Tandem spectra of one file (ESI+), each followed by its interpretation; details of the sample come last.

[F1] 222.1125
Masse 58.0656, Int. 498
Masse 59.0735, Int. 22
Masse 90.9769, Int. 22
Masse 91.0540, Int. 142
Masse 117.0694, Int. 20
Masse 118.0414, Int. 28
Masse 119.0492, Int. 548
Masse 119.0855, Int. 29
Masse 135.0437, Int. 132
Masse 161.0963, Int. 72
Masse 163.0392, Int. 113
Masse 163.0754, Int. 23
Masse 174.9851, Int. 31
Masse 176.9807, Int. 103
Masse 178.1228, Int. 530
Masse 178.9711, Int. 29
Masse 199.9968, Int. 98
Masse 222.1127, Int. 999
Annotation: Composition C12H16NO3+; not identified further. (p = 1.00). Elutes at 2.2 min.
Fragment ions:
222.1127 = C12H16NO3+ precursor
178.1228 = C11H16NO+ (CO2 lost)
163.0754 = C10H11O2+ (C2H5NO lost)
163.0392 = C9H7O3+ (C3H9N lost)
161.0963 = C11H13O+ (CH3NO2 lost)
135.0437 = C8H7O2+ (C4H9NO lost)
119.0855 = C9H11+
119.0492 = C8H7O+
91.0540 = C7H7+
58.0656 = C3H8N+
Structure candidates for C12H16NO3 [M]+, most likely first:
C[N+](C)(C)CC(=O)c1ccc(C(=O)O)cc1 (in silico) 10%
C[N+](C)(C)C(C(=O)O)C(=O)c1ccccc1 (in silico) 10%
something else 80%

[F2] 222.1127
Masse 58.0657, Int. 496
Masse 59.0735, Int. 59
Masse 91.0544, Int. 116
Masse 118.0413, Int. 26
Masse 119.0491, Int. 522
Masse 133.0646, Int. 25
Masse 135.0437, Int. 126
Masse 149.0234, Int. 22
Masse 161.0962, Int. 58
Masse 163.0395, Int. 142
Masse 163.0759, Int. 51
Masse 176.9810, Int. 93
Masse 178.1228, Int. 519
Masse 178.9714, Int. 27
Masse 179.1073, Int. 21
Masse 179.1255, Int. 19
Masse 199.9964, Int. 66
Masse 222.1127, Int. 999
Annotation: Composition C12H16NO3+; not identified further. (p = 1.00). Elutes at 1.7 min.
Fragment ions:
222.1127 = C12H16NO3+ precursor
179.1073 = C11H15O2+ (HNCO lost)
178.1228 = C11H16NO+ (CO2 lost)
163.0759 = C10H11O2+ (C2H5NO lost)
163.0395 = C9H7O3+ (C3H9N lost)
161.0962 = C11H13O+ (CH3NO2 lost)
149.0234 = C8H5O3+ (C4H11N lost)
135.0437 = C8H7O2+ (C4H9NO lost)
133.0646 = C9H9O+ (C3H7NO2 lost)
119.0491 = C8H7O+
91.0544 = C7H7+
58.0657 = C3H8N+
Structure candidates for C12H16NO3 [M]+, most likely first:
C[N+](C)(C)CC(=O)c1ccc(C(=O)O)cc1 (in silico) 9%
C[N+](C)(C)C(C(=O)O)C(=O)c1ccccc1 (in silico) 7%
something else 84%

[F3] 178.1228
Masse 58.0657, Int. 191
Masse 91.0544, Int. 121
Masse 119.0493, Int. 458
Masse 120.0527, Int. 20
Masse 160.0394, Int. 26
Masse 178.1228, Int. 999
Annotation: Composition C11H16NO+; not identified further. Class: Benzene and substituted derivatives. (p = 1.00). Elutes at 1.8 min.
Fragment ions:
178.1228 = C11H16NO+ precursor
119.0493 = C8H7O+ (C3H9N lost)
91.0544 = C7H7+ (C4H9NO lost)
58.0657 = C3H8N+
Structure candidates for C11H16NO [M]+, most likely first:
(3-formylphenyl)methyl-trimethylazanium, C[N+](C)(C)Cc1cccc(C=O)c1 15%
(2-formylphenyl)methyl-trimethylazanium, C[N+](C)(C)Cc1ccccc1C=O 15%
trimethyl(phenacyl)azanium, C[N+](C)(C)CC(=O)c1ccccc1 15%
(4-formylphenyl)methyl-trimethylazanium, C[N+](C)(C)Cc1ccc(C=O)cc1 4%
something else 51%

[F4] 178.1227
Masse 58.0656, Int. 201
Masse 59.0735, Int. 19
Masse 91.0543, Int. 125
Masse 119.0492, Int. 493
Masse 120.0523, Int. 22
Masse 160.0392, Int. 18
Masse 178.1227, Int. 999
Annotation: Composition C11H16NO+; not identified further. Class: Benzene and substituted derivatives. (p = 1.00). Elutes at 3.2 min.
Fragment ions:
178.1227 = C11H16NO+ precursor
119.0492 = C8H7O+ (C3H9N lost)
91.0543 = C7H7+ (C4H9NO lost)
58.0656 = C3H8N+
Structure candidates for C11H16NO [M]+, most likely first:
(3-formylphenyl)methyl-trimethylazanium, C[N+](C)(C)Cc1cccc(C=O)c1 15%
(2-formylphenyl)methyl-trimethylazanium, C[N+](C)(C)Cc1ccccc1C=O 15%
trimethyl(phenacyl)azanium, C[N+](C)(C)CC(=O)c1ccccc1 15%
(4-formylphenyl)methyl-trimethylazanium, C[N+](C)(C)Cc1ccc(C=O)cc1 4%
something else 51%

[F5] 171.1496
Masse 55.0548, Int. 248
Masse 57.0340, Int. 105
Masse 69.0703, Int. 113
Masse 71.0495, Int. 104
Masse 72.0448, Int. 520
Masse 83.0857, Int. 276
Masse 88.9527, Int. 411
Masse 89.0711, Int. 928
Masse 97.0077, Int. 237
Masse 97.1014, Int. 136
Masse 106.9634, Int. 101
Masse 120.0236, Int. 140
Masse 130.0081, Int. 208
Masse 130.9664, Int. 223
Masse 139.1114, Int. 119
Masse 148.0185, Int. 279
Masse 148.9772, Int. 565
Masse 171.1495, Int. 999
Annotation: Composition C9H19N2O+; not identified further. (p = 0.96). Elutes at 3.1 min.
Fragment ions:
171.1495 = C9H19N2O+ precursor
97.1014 = C7H13+ (C2H6N2O lost)
89.0711 = C3H9N2O+ (C6H10 lost)
83.0857 = C6H11+ (C3H8N2O lost)
72.0448 = C3H6NO+ (C6H13N lost)
71.0495 = C4H7O+
69.0703 = C5H9+
57.0340 = C3H5O+
55.0548 = C4H7+
Structure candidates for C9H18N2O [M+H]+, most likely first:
3-Cyclohexyl-1,1-dimethylurea, CN(C)C(=O)NC1CCCCC1 36%
something else 64%

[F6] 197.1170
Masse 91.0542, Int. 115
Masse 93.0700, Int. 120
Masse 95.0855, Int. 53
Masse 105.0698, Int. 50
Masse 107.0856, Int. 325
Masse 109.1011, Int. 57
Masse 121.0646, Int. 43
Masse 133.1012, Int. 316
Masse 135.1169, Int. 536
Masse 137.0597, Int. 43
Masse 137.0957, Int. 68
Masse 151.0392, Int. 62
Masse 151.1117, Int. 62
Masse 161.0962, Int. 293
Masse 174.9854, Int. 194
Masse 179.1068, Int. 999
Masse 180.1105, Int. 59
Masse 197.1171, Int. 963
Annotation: Putatively Loliolide (C11H16O3, [M+H]+): CC1(C)CC(O)CC2(C)OC(=O)C=C12. (Benzofurans). Elutes at 2.3 min.
Fragment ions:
197.1171 = C11H17O3+ precursor
179.1068 = C11H15O2+ (H2O lost)
161.0962 = C11H13O+ (2 H2O lost)
151.1117 = C10H15O+ (CH2O2 lost)
137.0957 = C9H13O+ (C2H4O2 lost)
137.0597 = C8H9O2+ (C3H8O lost)
135.1169 = C10H15+ (CH2O3 lost)
133.1012 = C10H13+ (CH2O2 + H2O lost)
121.0646 = C8H9O+ (C3H8O2 lost)
109.1011 = C8H13+ (C3H4O3 lost)
107.0856 = C8H11+ (C3H6O3 lost)
105.0698 = C8H9+ (C3H8O3 lost)
95.0855 = C7H11+
93.0700 = C7H9+
91.0542 = C7H7+

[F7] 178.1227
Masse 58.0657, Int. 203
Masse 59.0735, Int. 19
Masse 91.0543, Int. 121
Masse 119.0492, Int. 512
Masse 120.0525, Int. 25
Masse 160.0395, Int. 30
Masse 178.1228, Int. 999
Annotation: Composition C11H16NO+; not identified further. Class: Benzene and substituted derivatives. May be an in-source fragment. (p = 1.00). Elutes at 2.3 min.
Fragment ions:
178.1228 = C11H16NO+ precursor
119.0492 = C8H7O+ (C3H9N lost)
91.0543 = C7H7+ (C4H9NO lost)
58.0657 = C3H8N+

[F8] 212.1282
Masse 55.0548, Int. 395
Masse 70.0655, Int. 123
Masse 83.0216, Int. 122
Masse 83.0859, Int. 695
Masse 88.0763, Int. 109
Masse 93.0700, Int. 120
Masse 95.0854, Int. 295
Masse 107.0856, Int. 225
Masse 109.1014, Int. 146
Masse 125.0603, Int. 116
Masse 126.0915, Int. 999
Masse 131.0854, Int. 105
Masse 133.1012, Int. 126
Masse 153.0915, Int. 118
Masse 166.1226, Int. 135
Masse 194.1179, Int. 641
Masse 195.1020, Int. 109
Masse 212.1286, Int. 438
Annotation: Composition C11H18NO3+; not identified further. (p = 1.00). Elutes at 1.8 min.
Fragment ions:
212.1286 = C11H18NO3+ precursor
195.1020 = C11H15O3+ (NH3 lost)
194.1179 = C11H16NO2+ (H2O lost)
166.1226 = C10H16NO+ (CH2O2 lost)
153.0915 = C9H13O2+ (C2H5NO lost)
133.1012 = C10H13+ (CH5NO3 lost)
131.0854 = C10H11+ (CH7NO3 lost)
126.0915 = C7H12NO+ (C4H6O2 lost)
125.0603 = C7H9O2+ (C4H9NO lost)
109.1014 = C8H13+
107.0856 = C8H11+
95.0854 = C7H11+
93.0700 = C7H9+
88.0763 = C4H10NO+
83.0859 = C6H11+
70.0655 = C4H8N+
55.0548 = C4H7+

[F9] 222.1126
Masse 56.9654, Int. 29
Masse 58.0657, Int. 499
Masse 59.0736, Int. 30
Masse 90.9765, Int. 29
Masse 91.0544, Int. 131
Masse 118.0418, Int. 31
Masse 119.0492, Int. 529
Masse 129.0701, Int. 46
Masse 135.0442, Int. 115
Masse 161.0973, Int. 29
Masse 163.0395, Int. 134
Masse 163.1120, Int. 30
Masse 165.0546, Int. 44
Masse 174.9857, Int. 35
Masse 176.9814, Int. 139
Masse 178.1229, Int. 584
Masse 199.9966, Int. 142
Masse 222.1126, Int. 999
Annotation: Composition C12H16NO3+; not identified further. (p = 1.00). Elutes at 3.1 min.
Fragment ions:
222.1126 = C12H16NO3+ precursor
178.1229 = C11H16NO+ (CO2 lost)
165.0546 = C9H9O3+ (C3H7N lost)
163.1120 = C11H15O+ (CHNO2 lost)
163.0395 = C9H7O3+ (C3H9N lost)
135.0442 = C8H7O2+ (C4H9NO lost)
129.0701 = C10H9+ (C2H7NO3 lost)
119.0492 = C8H7O+
91.0544 = C7H7+
58.0657 = C3H8N+
Structure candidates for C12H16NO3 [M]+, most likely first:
C[N+](C)(C)CC(=O)c1ccc(C(=O)O)cc1 (in silico) 10%
C[N+](C)(C)C(C(=O)O)C(=O)c1ccccc1 (in silico) 10%
something else 80%

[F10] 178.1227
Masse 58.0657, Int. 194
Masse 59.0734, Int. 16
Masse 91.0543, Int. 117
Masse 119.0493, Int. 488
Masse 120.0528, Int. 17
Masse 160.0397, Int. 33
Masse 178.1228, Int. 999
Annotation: Composition C11H16NO+; not identified further. Class: Benzene and substituted derivatives. (p = 1.00). Elutes at 1.6 min.
Fragment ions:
178.1228 = C11H16NO+ precursor
119.0493 = C8H7O+ (C3H9N lost)
91.0543 = C7H7+ (C4H9NO lost)
58.0657 = C3H8N+
Structure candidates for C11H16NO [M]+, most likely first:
(3-formylphenyl)methyl-trimethylazanium, C[N+](C)(C)Cc1cccc(C=O)c1 15%
(2-formylphenyl)methyl-trimethylazanium, C[N+](C)(C)Cc1ccccc1C=O 15%
trimethyl(phenacyl)azanium, C[N+](C)(C)CC(=O)c1ccccc1 15%
(4-formylphenyl)methyl-trimethylazanium, C[N+](C)(C)Cc1ccc(C=O)cc1 4%
something else 51%

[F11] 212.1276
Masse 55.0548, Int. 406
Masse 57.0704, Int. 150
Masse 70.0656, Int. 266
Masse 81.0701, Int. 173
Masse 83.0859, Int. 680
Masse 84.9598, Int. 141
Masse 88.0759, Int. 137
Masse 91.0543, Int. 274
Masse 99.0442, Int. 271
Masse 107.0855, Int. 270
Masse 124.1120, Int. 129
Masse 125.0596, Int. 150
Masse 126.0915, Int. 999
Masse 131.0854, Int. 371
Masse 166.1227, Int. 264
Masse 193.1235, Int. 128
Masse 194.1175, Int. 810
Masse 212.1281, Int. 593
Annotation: Composition C11H18NO3+; not identified further. (p = 1.00). Elutes at 2.0 min.
Fragment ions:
212.1281 = C11H18NO3+ precursor
194.1175 = C11H16NO2+ (H2O lost)
166.1227 = C10H16NO+ (CH2O2 lost)
131.0854 = C10H11+ (CH7NO3 lost)
126.0915 = C7H12NO+ (C4H6O2 lost)
125.0596 = C7H9O2+ (C4H9NO lost)
124.1120 = C8H14N+ (C3H4O3 lost)
107.0855 = C8H11+
99.0442 = C5H7O2+
91.0543 = C7H7+
88.0759 = C4H10NO+
83.0859 = C6H11+
81.0701 = C6H9+
70.0656 = C4H8N+
57.0704 = C4H9+
55.0548 = C4H7+

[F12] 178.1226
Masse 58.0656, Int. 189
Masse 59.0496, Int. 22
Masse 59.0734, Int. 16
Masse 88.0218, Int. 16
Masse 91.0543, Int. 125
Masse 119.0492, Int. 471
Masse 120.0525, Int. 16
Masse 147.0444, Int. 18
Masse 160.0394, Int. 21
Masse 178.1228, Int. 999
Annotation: Composition C11H16NO+; not identified further. Class: Benzene and substituted derivatives. May be an in-source fragment. (p = 1.00). Elutes at 2.9 min.
Fragment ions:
178.1228 = C11H16NO+ precursor
119.0492 = C8H7O+ (C3H9N lost)
91.0543 = C7H7+ (C4H9NO lost)
59.0496 = C3H7O+
58.0656 = C3H8N+

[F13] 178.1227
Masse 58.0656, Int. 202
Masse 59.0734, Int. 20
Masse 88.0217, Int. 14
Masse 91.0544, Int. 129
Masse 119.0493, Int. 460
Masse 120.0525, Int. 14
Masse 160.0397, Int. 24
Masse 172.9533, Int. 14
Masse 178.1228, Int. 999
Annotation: Composition C11H16NO+; not identified further. Class: Benzene and substituted derivatives. (p = 1.00). Elutes at 2.0 min.
Fragment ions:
178.1228 = C11H16NO+ precursor
119.0493 = C8H7O+ (C3H9N lost)
91.0544 = C7H7+ (C4H9NO lost)
58.0656 = C3H8N+
Structure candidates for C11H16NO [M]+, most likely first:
(3-formylphenyl)methyl-trimethylazanium, C[N+](C)(C)Cc1cccc(C=O)c1 15%
(2-formylphenyl)methyl-trimethylazanium, C[N+](C)(C)Cc1ccccc1C=O 15%
trimethyl(phenacyl)azanium, C[N+](C)(C)CC(=O)c1ccccc1 15%
(4-formylphenyl)methyl-trimethylazanium, C[N+](C)(C)Cc1ccc(C=O)cc1 4%
something else 51%

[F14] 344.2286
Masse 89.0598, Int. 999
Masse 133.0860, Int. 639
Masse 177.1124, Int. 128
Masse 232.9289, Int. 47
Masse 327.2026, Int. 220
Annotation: heptaethylene glycol, OCCOCCOCCOCCOCCOCCOCCO; C14H30O8, [M+NH4]+. No standard was run. Class: Organooxygen compounds. (p = 0.95). Elutes at 1.9 min.
Fragment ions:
327.2026 = C14H31O8+ (NH3 lost)
177.1124 = C8H17O4+
133.0860 = C6H13O3+
89.0598 = C4H9O2+
Structure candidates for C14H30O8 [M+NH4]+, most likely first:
heptaethylene glycol, OCCOCCOCCOCCOCCOCCOCCO 95%
something else 5%

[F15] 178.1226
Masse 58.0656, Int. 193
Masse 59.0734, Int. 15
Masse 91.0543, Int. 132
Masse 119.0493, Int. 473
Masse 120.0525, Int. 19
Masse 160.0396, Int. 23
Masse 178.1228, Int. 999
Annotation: Composition C11H16NO+; not identified further. Class: Benzene and substituted derivatives. (p = 1.00). Elutes at 2.5 min.
Fragment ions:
178.1228 = C11H16NO+ precursor
119.0493 = C8H7O+ (C3H9N lost)
91.0543 = C7H7+ (C4H9NO lost)
58.0656 = C3H8N+
Structure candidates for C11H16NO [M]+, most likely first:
(3-formylphenyl)methyl-trimethylazanium, C[N+](C)(C)Cc1cccc(C=O)c1 15%
(2-formylphenyl)methyl-trimethylazanium, C[N+](C)(C)Cc1ccccc1C=O 15%
trimethyl(phenacyl)azanium, C[N+](C)(C)CC(=O)c1ccccc1 15%
(4-formylphenyl)methyl-trimethylazanium, C[N+](C)(C)Cc1ccc(C=O)cc1 4%
something else 51%

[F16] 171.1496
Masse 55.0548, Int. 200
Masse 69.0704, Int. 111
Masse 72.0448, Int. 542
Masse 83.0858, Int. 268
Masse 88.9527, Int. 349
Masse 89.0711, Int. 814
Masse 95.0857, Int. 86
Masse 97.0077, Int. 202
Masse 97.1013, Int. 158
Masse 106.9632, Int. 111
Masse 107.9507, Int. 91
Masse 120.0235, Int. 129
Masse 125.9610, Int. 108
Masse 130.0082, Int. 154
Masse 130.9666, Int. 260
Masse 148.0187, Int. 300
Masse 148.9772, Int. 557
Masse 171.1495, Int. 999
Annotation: Composition C9H19N2O+; not identified further. (p = 0.96). Elutes at 2.7 min.
Fragment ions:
171.1495 = C9H19N2O+ precursor
97.1013 = C7H13+ (C2H6N2O lost)
95.0857 = C7H11+ (C2H8N2O lost)
89.0711 = C3H9N2O+ (C6H10 lost)
83.0858 = C6H11+ (C3H8N2O lost)
72.0448 = C3H6NO+ (C6H13N lost)
69.0704 = C5H9+
55.0548 = C4H7+
Structure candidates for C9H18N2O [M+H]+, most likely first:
3-Cyclohexyl-1,1-dimethylurea, CN(C)C(=O)NC1CCCCC1 36%
something else 64%

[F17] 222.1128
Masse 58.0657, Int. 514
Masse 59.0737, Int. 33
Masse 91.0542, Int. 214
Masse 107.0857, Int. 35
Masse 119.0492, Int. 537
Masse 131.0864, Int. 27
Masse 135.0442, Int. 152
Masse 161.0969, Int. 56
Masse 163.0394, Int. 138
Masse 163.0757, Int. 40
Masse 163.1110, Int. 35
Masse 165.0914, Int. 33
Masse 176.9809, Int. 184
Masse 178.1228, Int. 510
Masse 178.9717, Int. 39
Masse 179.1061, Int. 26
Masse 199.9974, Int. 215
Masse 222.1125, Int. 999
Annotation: Composition C12H16NO3+; not identified further. (p = 1.00). Elutes at 2.9 min.
Fragment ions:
222.1125 = C12H16NO3+ precursor
179.1061 = C11H15O2+ (HNCO lost)
178.1228 = C11H16NO+ (CO2 lost)
165.0914 = C10H13O2+ (C2H3NO lost)
163.1110 = C11H15O+ (CHNO2 lost)
163.0757 = C10H11O2+ (C2H5NO lost)
163.0394 = C9H7O3+ (C3H9N lost)
161.0969 = C11H13O+ (CH3NO2 lost)
135.0442 = C8H7O2+ (C4H9NO lost)
131.0864 = C10H11+ (C2H5NO3 lost)
119.0492 = C8H7O+
107.0857 = C8H11+
91.0542 = C7H7+
58.0657 = C3H8N+
Structure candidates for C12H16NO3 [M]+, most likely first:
C[N+](C)(C)CC(=O)c1ccc(C(=O)O)cc1 (in silico) 10%
C[N+](C)(C)C(C(=O)O)C(=O)c1ccccc1 (in silico) 10%
something else 80%

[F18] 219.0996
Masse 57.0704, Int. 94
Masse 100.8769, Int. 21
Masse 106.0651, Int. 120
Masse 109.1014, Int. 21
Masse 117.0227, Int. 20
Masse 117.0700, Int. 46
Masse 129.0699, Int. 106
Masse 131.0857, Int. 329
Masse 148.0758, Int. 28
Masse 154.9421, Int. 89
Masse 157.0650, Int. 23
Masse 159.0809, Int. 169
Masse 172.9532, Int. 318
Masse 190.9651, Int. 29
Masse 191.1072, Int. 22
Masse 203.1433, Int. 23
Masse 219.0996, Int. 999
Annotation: Composition C11H16NaO3+; not identified further. Another ion of the same compound would help confirm this. (p = 0.97). Elutes at 2.5 min.
Fragment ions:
219.0996 = C11H16NaO3+ precursor
159.0809 = C11H11O+ (H5NaO2 lost)
131.0857 = C10H11+ (CH5NaO3 lost)
129.0699 = C10H9+ (CH7NaO3 lost)
117.0700 = C9H9+
109.1014 = C8H13+
57.0704 = C4H9+

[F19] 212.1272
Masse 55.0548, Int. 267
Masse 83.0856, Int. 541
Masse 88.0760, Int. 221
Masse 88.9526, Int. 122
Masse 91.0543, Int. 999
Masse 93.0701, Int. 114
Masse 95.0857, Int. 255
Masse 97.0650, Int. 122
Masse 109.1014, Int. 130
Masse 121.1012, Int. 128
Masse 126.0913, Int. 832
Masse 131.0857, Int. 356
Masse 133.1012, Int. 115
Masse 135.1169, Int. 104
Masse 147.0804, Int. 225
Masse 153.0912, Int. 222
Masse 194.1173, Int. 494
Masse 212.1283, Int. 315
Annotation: Ion formula probably C11H18NO3+. (p = 0.83). Elutes at 2.4 min.
Fragment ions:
212.1283 = C11H18NO3+ precursor
194.1173 = C11H16NO2+ (H2O lost)
153.0912 = C9H13O2+ (C2H5NO lost)
147.0804 = C10H11O+ (CH7NO2 lost)
135.1169 = C10H15+ (CH3NO3 lost)
133.1012 = C10H13+ (CH5NO3 lost)
131.0857 = C10H11+ (CH7NO3 lost)
126.0913 = C7H12NO+ (C4H6O2 lost)
121.1012 = C9H13+ (C2H5NO3 lost)
109.1014 = C8H13+
97.0650 = C6H9O+
95.0857 = C7H11+
93.0701 = C7H9+
91.0543 = C7H7+
88.0760 = C4H10NO+
83.0856 = C6H11+
55.0548 = C4H7+

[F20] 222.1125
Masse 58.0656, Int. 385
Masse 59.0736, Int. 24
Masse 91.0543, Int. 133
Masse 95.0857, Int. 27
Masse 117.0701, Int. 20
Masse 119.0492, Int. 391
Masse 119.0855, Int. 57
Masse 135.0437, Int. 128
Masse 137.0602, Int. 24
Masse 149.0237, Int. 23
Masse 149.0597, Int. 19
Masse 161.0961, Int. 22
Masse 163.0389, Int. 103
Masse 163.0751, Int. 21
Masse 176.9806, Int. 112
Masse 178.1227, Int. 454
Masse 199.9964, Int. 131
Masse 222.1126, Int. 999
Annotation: Composition C12H16NO3+; not identified further. (p = 1.00). Elutes at 2.4 min.
Fragment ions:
222.1126 = C12H16NO3+ precursor
178.1227 = C11H16NO+ (CO2 lost)
163.0751 = C10H11O2+ (C2H5NO lost)
163.0389 = C9H7O3+ (C3H9N lost)
161.0961 = C11H13O+ (CH3NO2 lost)
149.0597 = C9H9O2+ (C3H7NO lost)
149.0237 = C8H5O3+ (C4H11N lost)
137.0602 = C8H9O2+ (C4H7NO lost)
135.0437 = C8H7O2+ (C4H9NO lost)
119.0855 = C9H11+
119.0492 = C8H7O+
117.0701 = C9H9+
95.0857 = C7H11+
91.0543 = C7H7+
58.0656 = C3H8N+
Structure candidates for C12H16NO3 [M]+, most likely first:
C[N+](C)(C)CC(=O)c1ccc(C(=O)O)cc1 (in silico) 10%
C[N+](C)(C)C(C(=O)O)C(=O)c1ccccc1 (in silico) 10%
something else 80%

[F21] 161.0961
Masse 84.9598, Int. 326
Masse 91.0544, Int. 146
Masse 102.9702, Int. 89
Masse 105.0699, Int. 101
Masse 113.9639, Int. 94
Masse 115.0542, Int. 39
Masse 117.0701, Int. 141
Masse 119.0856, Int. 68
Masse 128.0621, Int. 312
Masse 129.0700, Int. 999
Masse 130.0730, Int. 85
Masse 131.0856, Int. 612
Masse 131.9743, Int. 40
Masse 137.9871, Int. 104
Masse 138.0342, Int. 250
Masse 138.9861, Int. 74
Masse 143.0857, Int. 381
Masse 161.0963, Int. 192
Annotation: Composition C11H13O+; not identified further. (p = 1.00). Elutes at 3.3 min.
Fragment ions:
161.0963 = C11H13O+ precursor
143.0857 = C11H11+ (H2O lost)
131.0856 = C10H11+ (CH2O lost)
129.0700 = C10H9+ (CH4O lost)
128.0621 = C10H8+•
119.0856 = C9H11+ (C2H2O lost)
117.0701 = C9H9+ (C2H4O lost)
105.0699 = C8H9+ (C3H4O lost)
91.0544 = C7H7+ (C4H6O lost)

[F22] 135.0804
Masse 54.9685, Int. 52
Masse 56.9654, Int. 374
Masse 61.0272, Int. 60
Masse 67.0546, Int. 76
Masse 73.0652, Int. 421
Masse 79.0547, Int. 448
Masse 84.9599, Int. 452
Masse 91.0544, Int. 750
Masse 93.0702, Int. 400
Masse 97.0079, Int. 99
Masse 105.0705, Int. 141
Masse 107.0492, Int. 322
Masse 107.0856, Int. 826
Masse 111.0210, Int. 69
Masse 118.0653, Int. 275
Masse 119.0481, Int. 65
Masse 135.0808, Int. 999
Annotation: Composition C9H11O+; not identified further. (p = 1.00). Elutes at 2.6 min.
Fragment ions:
135.0808 = C9H11O+ precursor
107.0856 = C8H11+ (CO lost)
107.0492 = C7H7O+ (C2H4 lost)
105.0705 = C8H9+ (CH2O lost)
93.0702 = C7H9+ (C2H2O lost)
91.0544 = C7H7+ (C2H4O lost)
79.0547 = C6H7+ (C3H4O lost)
67.0546 = C5H7+ (C4H4O lost)

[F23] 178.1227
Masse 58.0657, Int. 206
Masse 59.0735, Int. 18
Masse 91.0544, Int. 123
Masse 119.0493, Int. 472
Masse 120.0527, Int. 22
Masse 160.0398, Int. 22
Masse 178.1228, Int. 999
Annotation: Composition C11H16NO+; not identified further. Class: Benzene and substituted derivatives. (p = 1.00). Elutes at 2.7 min.
Fragment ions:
178.1228 = C11H16NO+ precursor
119.0493 = C8H7O+ (C3H9N lost)
91.0544 = C7H7+ (C4H9NO lost)
58.0657 = C3H8N+
Structure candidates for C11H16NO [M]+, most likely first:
(3-formylphenyl)methyl-trimethylazanium, C[N+](C)(C)Cc1cccc(C=O)c1 15%
(2-formylphenyl)methyl-trimethylazanium, C[N+](C)(C)Cc1ccccc1C=O 15%
trimethyl(phenacyl)azanium, C[N+](C)(C)CC(=O)c1ccccc1 15%
(4-formylphenyl)methyl-trimethylazanium, C[N+](C)(C)Cc1ccc(C=O)cc1 4%
something else 51%

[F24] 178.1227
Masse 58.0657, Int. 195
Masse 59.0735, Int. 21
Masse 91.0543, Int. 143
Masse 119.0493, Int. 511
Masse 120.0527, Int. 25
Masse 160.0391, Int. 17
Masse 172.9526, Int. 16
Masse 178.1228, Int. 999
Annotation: Composition C11H16NO+; not identified further. Class: Benzene and substituted derivatives. May be an in-source fragment. (p = 1.00). Elutes at 3.0 min.
Fragment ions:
178.1228 = C11H16NO+ precursor
119.0493 = C8H7O+ (C3H9N lost)
91.0543 = C7H7+ (C4H9NO lost)
58.0657 = C3H8N+

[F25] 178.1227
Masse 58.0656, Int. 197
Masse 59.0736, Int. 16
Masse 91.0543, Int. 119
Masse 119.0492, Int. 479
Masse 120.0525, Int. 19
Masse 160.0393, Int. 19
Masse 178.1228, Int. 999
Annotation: Composition C11H16NO+; not identified further. Class: Benzene and substituted derivatives. May be an in-source fragment. (p = 1.00). Elutes at 2.2 min.
Fragment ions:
178.1228 = C11H16NO+ precursor
119.0492 = C8H7O+ (C3H9N lost)
91.0543 = C7H7+ (C4H9NO lost)
58.0656 = C3H8N+

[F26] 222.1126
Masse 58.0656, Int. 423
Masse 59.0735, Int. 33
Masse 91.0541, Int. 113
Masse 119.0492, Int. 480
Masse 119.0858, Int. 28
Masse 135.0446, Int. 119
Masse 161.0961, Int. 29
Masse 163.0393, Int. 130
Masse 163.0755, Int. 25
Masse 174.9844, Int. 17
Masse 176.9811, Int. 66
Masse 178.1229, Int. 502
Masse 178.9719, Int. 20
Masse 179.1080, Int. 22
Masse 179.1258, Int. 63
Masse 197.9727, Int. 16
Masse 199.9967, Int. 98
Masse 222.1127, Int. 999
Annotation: Composition C12H16NO3+; not identified further. (p = 1.00). Elutes at 1.8 min.
Fragment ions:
222.1127 = C12H16NO3+ precursor
179.1080 = C11H15O2+ (HNCO lost)
178.1229 = C11H16NO+ (CO2 lost)
163.0755 = C10H11O2+ (C2H5NO lost)
163.0393 = C9H7O3+ (C3H9N lost)
161.0961 = C11H13O+ (CH3NO2 lost)
135.0446 = C8H7O2+ (C4H9NO lost)
119.0858 = C9H11+
119.0492 = C8H7O+
91.0541 = C7H7+
58.0656 = C3H8N+
Structure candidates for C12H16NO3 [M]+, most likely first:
C[N+](C)(C)CC(=O)c1ccc(C(=O)O)cc1 (in silico) 9%
C[N+](C)(C)C(C(=O)O)C(=O)c1ccccc1 (in silico) 7%
something else 84%

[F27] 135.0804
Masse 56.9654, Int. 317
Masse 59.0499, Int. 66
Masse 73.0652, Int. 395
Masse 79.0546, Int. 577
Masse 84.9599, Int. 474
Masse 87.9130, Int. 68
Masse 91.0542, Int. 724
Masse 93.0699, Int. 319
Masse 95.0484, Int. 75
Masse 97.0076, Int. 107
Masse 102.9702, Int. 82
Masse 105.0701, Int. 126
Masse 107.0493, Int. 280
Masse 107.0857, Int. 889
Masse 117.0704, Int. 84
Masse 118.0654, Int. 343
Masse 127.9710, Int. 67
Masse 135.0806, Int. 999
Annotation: Composition C9H11O+; not identified further. (p = 1.00). Elutes at 2.5 min.
Fragment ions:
135.0806 = C9H11O+ precursor
117.0704 = C9H9+ (H2O lost)
107.0857 = C8H11+ (CO lost)
107.0493 = C7H7O+ (C2H4 lost)
105.0701 = C8H9+ (CH2O lost)
95.0484 = C6H7O+ (C3H4 lost)
93.0699 = C7H9+ (C2H2O lost)
91.0542 = C7H7+ (C2H4O lost)
79.0546 = C6H7+ (C3H4O lost)
59.0499 = C3H7O+ (C6H4 lost)

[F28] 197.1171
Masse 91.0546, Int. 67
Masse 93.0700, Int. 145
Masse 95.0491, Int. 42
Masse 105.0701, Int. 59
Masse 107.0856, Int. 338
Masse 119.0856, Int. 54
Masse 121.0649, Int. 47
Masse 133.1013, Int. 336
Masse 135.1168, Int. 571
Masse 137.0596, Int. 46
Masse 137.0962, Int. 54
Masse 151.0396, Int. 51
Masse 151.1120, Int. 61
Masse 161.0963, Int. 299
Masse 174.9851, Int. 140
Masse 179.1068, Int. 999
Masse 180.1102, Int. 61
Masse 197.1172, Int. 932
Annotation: Level 2: Loliolide | C11H16O3 | [M+H]+ | CC1(C)CC(O)CC2(C)OC(=O)C=C12. Belongs to Benzofurans. Elutes at 2.6 min.
Fragment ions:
197.1172 = C11H17O3+ precursor
179.1068 = C11H15O2+ (H2O lost)
161.0963 = C11H13O+ (2 H2O lost)
151.1120 = C10H15O+ (CH2O2 lost)
137.0962 = C9H13O+ (C2H4O2 lost)
137.0596 = C8H9O2+ (C3H8O lost)
135.1168 = C10H15+ (CH2O3 lost)
133.1013 = C10H13+ (CH2O2 + H2O lost)
121.0649 = C8H9O+ (C3H8O2 lost)
119.0856 = C9H11+ (C2H6O3 lost)
107.0856 = C8H11+ (C3H6O3 lost)
105.0701 = C8H9+ (C3H8O3 lost)
95.0491 = C6H7O+
93.0700 = C7H9+
91.0546 = C7H7+

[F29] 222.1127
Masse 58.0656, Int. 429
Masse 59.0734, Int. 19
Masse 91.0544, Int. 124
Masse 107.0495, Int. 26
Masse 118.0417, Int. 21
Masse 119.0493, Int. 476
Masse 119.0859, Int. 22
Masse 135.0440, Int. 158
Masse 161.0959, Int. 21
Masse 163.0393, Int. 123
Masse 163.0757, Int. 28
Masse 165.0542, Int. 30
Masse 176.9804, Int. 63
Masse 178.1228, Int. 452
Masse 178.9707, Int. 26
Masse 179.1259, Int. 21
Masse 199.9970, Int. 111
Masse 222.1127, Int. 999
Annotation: Composition C12H16NO3+; not identified further. (p = 1.00). Elutes at 2.0 min.
Fragment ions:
222.1127 = C12H16NO3+ precursor
178.1228 = C11H16NO+ (CO2 lost)
165.0542 = C9H9O3+ (C3H7N lost)
163.0757 = C10H11O2+ (C2H5NO lost)
163.0393 = C9H7O3+ (C3H9N lost)
161.0959 = C11H13O+ (CH3NO2 lost)
135.0440 = C8H7O2+ (C4H9NO lost)
119.0859 = C9H11+
119.0493 = C8H7O+
107.0495 = C7H7O+
91.0544 = C7H7+
58.0656 = C3H8N+
Structure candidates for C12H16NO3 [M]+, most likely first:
C[N+](C)(C)CC(=O)c1ccc(C(=O)O)cc1 (in silico) 9%
C[N+](C)(C)C(C(=O)O)C(=O)c1ccccc1 (in silico) 7%
something else 84%

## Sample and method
Organism or sample type: Homo sapiens
Mass spectrometer: Q Exactive
Material: standard mix of compounds
Run type: standard
Method: C18 positive ESI, Q Exactive
Dataset: Amerindians UrbanizationGradient
Keywords: feces, urine, skin, urban
Repository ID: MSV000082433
